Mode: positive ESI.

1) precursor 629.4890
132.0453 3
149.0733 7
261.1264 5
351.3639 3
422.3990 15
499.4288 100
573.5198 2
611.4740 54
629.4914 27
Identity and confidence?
Ion C35H69N2O5S+, likely [M+H]+ of C35H68N2O5S; structure open. (p = 0.98). It comes off at 397 s.
Chance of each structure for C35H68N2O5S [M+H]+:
  CCCCCCCCCCCCCCCCCCCCCCCC(=O)SCCNC(=O)CCNC(=O)C(O)C(C)(C)CO (in silico) (0.11)
  other (0.89)
Peaks:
  149.0733 C5H13N2OS+
  422.3990 C27H52NO2+
  629.4914 precursor

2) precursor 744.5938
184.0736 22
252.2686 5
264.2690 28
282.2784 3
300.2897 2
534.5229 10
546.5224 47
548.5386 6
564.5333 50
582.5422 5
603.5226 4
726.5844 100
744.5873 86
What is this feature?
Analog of HexCer 35:1;O2; mass difference +30.0106, +CH2O. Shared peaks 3, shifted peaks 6. Ion C42H82NO9+, neutral C42H81NO9. The link is tentative. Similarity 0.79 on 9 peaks. It comes off at 397 s.
Peaks:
  252.2686 C17H34N+
  264.2690 C18H34N+
  282.2784 C18H36NO+
  300.2897 C18H38NO2+
  534.5229 C35H68NO2+
  546.5224 C36H68NO2+
  548.5386 C36H70NO2+
  564.5333 C36H70NO3+
  726.5844 C42H80NO8+ (loss of H2O)

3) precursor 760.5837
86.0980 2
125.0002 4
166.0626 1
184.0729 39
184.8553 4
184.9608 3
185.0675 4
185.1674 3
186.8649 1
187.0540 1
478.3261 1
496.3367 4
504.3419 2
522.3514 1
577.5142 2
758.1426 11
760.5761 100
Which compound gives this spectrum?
PC 34:1, C42H82NO8P, [M+H]+; phosphatidylcholine by its class-specific fragments. Only the total of carbons and double bonds is known. It comes off at 398 s.
Peaks:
  125.0002 C2H6O4P+
  184.0729 C5H15NO4P+
  496.3367 C24H51NO7P+
  504.3419 C26H51NO6P+
  760.5761 precursor

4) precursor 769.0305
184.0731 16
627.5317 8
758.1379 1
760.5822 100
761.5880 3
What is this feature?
Not annotated. It comes off at 402 s.

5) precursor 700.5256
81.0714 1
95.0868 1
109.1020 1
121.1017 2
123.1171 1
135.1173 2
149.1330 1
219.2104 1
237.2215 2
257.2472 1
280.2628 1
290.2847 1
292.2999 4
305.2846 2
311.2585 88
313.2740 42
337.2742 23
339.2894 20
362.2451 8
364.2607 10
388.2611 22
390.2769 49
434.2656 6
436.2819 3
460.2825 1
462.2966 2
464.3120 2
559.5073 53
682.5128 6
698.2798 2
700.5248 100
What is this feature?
Ion C39H75NO7P+, likely [M+H]+ of C39H74NO7P; structure open. Class: Glycerophospholipids. (p = 0.99). It comes off at 404 s.
Peaks:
  292.2999 C20H38N+
  311.2585 C19H35O3+
  313.2740 C19H37O3+
  337.2742 C21H37O3+
  339.2894 C21H39O3+
  362.2451 C18H37NO4P+
  364.2607 C18H39NO4P+
  388.2611 C20H39NO4P+
  390.2769 C20H41NO4P+
  434.2656 C21H41NO6P+
  559.5073 C37H67O3+
  682.5128 C39H73NO6P+ (loss of H2O)
  700.5248 precursor

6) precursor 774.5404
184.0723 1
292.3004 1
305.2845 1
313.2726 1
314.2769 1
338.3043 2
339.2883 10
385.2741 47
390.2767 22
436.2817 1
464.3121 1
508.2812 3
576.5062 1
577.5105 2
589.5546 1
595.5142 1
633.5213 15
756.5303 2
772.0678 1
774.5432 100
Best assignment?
Ion C45H77NO7P+, likely [M+H]+ of C45H76NO7P; structure open. Class: Glycerophospholipids. (p = 0.99). It comes off at 405 s.
Peaks:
  339.2883 C21H39O3+
  385.2741 C25H37O3+
  508.2812 C27H43NO6P+
  756.5303 C45H75NO6P+ (loss of H2O)
  774.5432 precursor

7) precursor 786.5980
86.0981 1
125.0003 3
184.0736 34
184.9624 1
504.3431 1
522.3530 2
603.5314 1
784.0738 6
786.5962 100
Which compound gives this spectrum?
phosphatidylcholine; PC 36:2; C44H84NO8P; [M+H]+. It comes off at 406 s.
Peaks:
  125.0003 C2H6O4P+
  184.0736 C5H15NO4P+
  522.3530 C26H53NO7P+
  786.5962 precursor

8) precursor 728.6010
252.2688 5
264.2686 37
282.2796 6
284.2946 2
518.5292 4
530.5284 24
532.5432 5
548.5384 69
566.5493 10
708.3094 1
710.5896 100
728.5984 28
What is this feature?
HexCer 18:1;O2/18:0, C42H81NO8, [M+H]+; hexosylceramide by its class-specific fragments. It comes off at 406 s.
Peaks:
  252.2688 C17H34N+
  264.2686 C18H34N+
  282.2796 C18H36NO+
  518.5292 C35H68NO+
  530.5284 C36H68NO+
  532.5432 C36H70NO+
  548.5384 C36H70NO2+
  566.5493 C36H72NO3+
  710.5896 C42H80NO7+ (loss of H2O)
  728.5984 precursor

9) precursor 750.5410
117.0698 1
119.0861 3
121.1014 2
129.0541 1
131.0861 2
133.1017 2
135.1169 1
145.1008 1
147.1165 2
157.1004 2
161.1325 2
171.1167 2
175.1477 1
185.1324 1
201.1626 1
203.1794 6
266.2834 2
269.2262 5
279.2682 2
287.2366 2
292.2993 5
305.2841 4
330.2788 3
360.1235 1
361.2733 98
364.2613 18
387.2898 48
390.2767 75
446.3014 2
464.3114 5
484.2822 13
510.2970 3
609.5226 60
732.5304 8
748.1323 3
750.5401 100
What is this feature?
Ion C43H77NO7P+, likely [M+H]+ of C43H76NO7P; structure open. Class: Glycerophospholipids. (p = 0.98). It comes off at 407 s.
Peaks:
  203.1794 C15H23+
  269.2262 C20H29+
  292.2993 C20H38N+
  361.2733 C23H37O3+
  387.2898 C25H39O3+
  464.3114 C23H47NO6P+
  484.2822 C25H43NO6P+
  732.5304 C43H75NO6P+ (loss of H2O)
  750.5401 precursor

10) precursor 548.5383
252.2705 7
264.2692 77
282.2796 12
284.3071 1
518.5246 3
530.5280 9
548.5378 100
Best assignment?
Composition C36H70NO2+; not identified further. Class: Sphingolipids. (p = 1.00). It comes off at 409 s.
Peaks:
  264.2692 C18H34N+
  282.2796 C18H36NO+
  530.5280 C36H68NO+ (loss of H2O)
  548.5378 precursor

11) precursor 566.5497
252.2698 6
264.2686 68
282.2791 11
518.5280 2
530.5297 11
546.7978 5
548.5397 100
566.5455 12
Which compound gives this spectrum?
Head-group and chain ions give ceramide: Cer 18:1;O2/18:0, C36H71NO3, [M+H]+. It comes off at 409 s.
Peaks:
  252.2698 C17H34N+
  264.2686 C18H34N+
  282.2791 C18H36NO+
  530.5297 C36H68NO+ (loss of 2 H2O)
  548.5397 C36H70NO2+ (loss of H2O)
  566.5455 precursor

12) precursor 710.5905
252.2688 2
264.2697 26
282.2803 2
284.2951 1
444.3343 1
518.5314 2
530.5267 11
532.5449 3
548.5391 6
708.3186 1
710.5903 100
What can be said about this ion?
Composition C42H80NO7+; not identified further. Class: Sphingolipids. (p = 1.00) Possibly an in-source product of scan 8. It comes off at 409 s.
Peaks:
  252.2688 C17H34N+
  264.2697 C18H34N+
  282.2803 C18H36NO+
  518.5314 C35H68NO+
  530.5267 C36H68NO+
  532.5449 C36H70NO+
  548.5391 C36H70NO2+
  710.5903 precursor

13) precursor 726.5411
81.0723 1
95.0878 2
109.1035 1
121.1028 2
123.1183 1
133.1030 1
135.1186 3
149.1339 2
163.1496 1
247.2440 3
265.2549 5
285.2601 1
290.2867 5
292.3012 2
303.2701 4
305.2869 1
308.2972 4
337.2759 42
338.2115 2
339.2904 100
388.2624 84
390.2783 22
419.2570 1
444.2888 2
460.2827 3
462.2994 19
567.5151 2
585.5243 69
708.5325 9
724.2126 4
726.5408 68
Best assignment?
Ion C41H77NO7P+, likely [M+H]+ of C41H76NO7P; structure open. Class: Glycerophospholipids. (p = 0.99). It comes off at 410 s.
Peaks:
  339.2904 C21H39O3+
  462.2994 C23H45NO6P+
  585.5243 C39H69O3+
  708.5325 C41H75NO6P+ (loss of H2O)
  726.5408 precursor

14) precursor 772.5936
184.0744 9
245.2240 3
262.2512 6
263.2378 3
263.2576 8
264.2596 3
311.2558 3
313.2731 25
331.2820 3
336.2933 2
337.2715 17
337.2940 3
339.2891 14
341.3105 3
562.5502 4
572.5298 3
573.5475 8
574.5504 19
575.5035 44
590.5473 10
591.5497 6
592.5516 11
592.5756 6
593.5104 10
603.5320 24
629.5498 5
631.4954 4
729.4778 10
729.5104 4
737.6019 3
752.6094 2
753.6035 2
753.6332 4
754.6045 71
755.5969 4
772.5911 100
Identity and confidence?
Head-group and chain ions give monogalactosyldiacylglycerol: MGDG 16:0_18:2, C43H78O10, [M+NH4]+. Double-bond positions are not determined. It comes off at 410 s.
Peaks:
  262.2512 C18H32N+
  263.2378 C18H31O+
  313.2731 C19H37O3+
  339.2891 C21H39O3+
  573.5475 C35H73O5+
  574.5504 C42H70+•
  575.5035 C37H67O4+
  590.5473 C38H72NO3+
  591.5497 C42H71O+
  593.5104 C37H69O5+
  603.5320 C39H71O4+
  629.5498 C41H73O4+
  772.5911 precursor

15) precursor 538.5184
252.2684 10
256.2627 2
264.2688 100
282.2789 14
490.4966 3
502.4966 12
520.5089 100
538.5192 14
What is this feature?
Head-group and chain ions give ceramide: Cer 18:1;O2/16:0, C34H67NO3, [M+H]+. It comes off at 414 s.
Peaks:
  252.2684 C17H34N+
  264.2688 C18H34N+
  282.2789 C18H36NO+
  502.4966 C34H64NO+ (loss of 2 H2O)
  520.5089 C34H66NO2+ (loss of H2O)
  538.5192 precursor

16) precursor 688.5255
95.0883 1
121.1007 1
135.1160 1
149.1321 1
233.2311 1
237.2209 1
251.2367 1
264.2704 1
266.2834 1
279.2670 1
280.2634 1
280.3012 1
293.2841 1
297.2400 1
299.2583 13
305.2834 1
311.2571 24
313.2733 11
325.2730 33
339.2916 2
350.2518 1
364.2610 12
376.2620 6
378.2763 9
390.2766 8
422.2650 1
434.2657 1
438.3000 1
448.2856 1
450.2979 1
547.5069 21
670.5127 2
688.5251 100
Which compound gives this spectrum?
Ion C38H75NO7P+, likely [M+H]+ of C38H74NO7P; structure open. Class: Glycerophospholipids. (p = 1.00). It comes off at 414 s.
Peaks:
  266.2834 C18H36N+
  279.2670 C19H35O+
  280.3012 C19H38N+
  299.2583 C18H35O3+
  311.2571 C19H35O3+
  313.2733 C19H37O3+
  325.2730 C20H37O3+
  364.2610 C18H39NO4P+
  378.2763 C19H41NO4P+
  390.2766 C20H41NO4P+
  547.5069 C36H67O3+
  670.5127 C38H73NO6P+ (loss of H2O)
  688.5251 precursor

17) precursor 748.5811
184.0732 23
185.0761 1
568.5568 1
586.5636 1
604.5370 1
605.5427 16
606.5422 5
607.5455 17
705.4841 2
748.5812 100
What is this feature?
Level 3: PC 33:0 | C41H82NO8P | [M+H]+. It comes off at 415 s.
Peaks:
  184.0732 C5H15NO4P+
  606.5422 C38H72NO4+
  748.5812 precursor

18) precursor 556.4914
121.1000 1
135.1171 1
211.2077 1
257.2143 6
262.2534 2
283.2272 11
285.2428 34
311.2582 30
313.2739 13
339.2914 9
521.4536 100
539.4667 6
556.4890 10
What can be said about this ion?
Fragments are those of a diacylglycerol. Mass fits DG 30:1, C33H62O5, as [M+NH4]+. Only the total of carbons and double bonds is known. It comes off at 417 s.
Peaks:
  283.2272 C17H31O3+
  285.2428 C17H33O3+
  311.2582 C19H35O3+
  313.2739 C19H37O3+
  339.2914 C21H39O3+
  521.4536 C33H61O4+ (loss of H2O + NH3)
  539.4667 C33H63O5+ (loss of NH3)
  556.4890 precursor

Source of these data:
Species: Mus musculus
Sample metadata: health: control; material: Sciatic Nerve; method: positive ion mode; genotype: db/m control
Dataset: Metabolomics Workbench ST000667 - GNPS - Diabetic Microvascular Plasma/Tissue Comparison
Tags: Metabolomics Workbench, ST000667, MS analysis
